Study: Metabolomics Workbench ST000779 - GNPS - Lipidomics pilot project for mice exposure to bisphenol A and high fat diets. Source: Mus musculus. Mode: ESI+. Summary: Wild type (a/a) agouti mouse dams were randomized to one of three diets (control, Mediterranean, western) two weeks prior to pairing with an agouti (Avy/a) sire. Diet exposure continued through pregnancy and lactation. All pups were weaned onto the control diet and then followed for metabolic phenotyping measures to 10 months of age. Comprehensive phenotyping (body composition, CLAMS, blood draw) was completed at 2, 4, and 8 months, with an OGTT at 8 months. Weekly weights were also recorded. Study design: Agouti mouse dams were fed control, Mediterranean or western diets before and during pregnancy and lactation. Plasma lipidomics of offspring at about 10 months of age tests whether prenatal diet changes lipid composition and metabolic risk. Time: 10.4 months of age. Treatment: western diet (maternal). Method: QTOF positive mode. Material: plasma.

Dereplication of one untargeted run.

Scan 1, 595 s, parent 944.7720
944.7740: 1000 C61H102NO6+ (precursor)
935.7866: 61
927.7494: 234 C61H99O6+ (NH3 lost)
647.5065: 157 C43H67O4+
625.5225: 55 C41H69O4+
623.5045: 681 C41H67O4+
599.5059: 105 C39H67O4+
337.2755: 124 C21H37O3+
287.2383: 60 C20H31O+
269.2276: 54 C20H29+
Annotation: Level 3: TG 58:10 | C61H98O6 | [M+NH4]+.

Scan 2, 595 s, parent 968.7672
968.7741: 1000 C63H102NO6+ (precursor)
944.7744: 320
927.7465: 97 C61H99O6+ (C2H3N lost)
647.5072: 206 C43H67O4+
625.5200: 41 C41H69O4+
623.5061: 992 C41H67O4+
599.5057: 98 C39H67O4+
337.2758: 158 C21H37O3+
269.2273: 45 C20H29+
203.1801: 42 C15H23+
Annotation: Ion formula C63H102NO6+; adduct and structure open. Likely class: Glycerolipids.

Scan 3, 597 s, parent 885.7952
870.7536: 201
853.7329: 152
835.7215: 20
601.5193: 21
599.5056: 710 C39H67O4+
575.5060: 35
573.4897: 1000 C37H65O4+
571.4777: 34
263.2373: 28
59.0635: 96
Annotation: C57H105O6+; most likely C57H104O6 as [M+H]+. No structure assigned. Likely class: Glycerolipids.

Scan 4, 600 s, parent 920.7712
920.7728: 1000 C59H102NO6+ (precursor)
903.7482: 207 C59H99O6+ (NH3 lost)
649.5215: 71 C43H69O4+
625.5212: 86 C41H69O4+
623.5057: 213 C41H67O4+
621.4897: 83 C41H65O4+
601.5206: 94 C39H69O4+
599.5050: 431 C39H67O4+
575.5051: 104 C37H67O4+
573.4895: 183 C37H65O4+
Annotation: Lipid: TG 56:8 (C59H98O6, [M+NH4]+).

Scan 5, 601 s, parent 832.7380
832.7410: 1000 C52H98NO6+ (precursor)
786.6018: 768
587.5061: 48 C38H67O4+
575.5028: 428 C37H67O4+
573.4869: 100 C37H65O4+
561.4865: 209 C36H65O4+
547.4727: 71 C35H63O4+
535.4713: 165 C34H63O4+
533.4577: 54 C34H61O4+
184.0736: 146
Annotation: Lipid: TG 49:3 (C52H94O6, [M+NH4]+).

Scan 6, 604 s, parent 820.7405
820.7395: 1000 C51H98NO6+ (precursor)
808.5873: 35
803.7139: 60 C51H95O6+ (NH3 lost)
603.5352: 91 C39H71O4+
577.5198: 103 C37H69O4+
575.5041: 528 C37H67O4+
549.4873: 893 C35H65O4+
547.4726: 546 C35H63O4+
523.4727: 86 C33H63O4+
521.4570: 562 C33H61O4+
Annotation: Lipid: TG 48:2 (C51H94O6, [M+NH4]+).

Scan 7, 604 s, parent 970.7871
970.7876: 1000 C63H104NO6+ (precursor)
953.7628: 39 C63H101O6+ (NH3 lost)
946.7899: 48
649.5211: 159 C43H69O4+
647.5055: 40 C43H67O4+
625.5206: 134 C41H69O4+
623.5052: 52 C41H67O4+
601.5209: 78 C39H69O4+
599.5047: 26 C39H67O4+
339.2901: 25 C21H39O3+
Annotation: Ion formula C63H104NO6+; adduct and structure open. Likely class: Glycerolipids.

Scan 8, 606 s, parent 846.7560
846.7548: 669 C53H100NO6+ (precursor)
844.0783: 64
829.7294: 322 C53H97O6+ (NH3 lost)
603.5347: 103 C39H71O4+
601.5182: 549 C39H69O4+
575.5018: 1000 C37H67O4+
573.4862: 740 C37H65O4+
549.4863: 729 C35H65O4+
547.4708: 815 C35H63O4+
263.2383: 71 C18H31O+
Annotation: Level 3: TG 50:3 | C53H96O6 | [M+NH4]+.
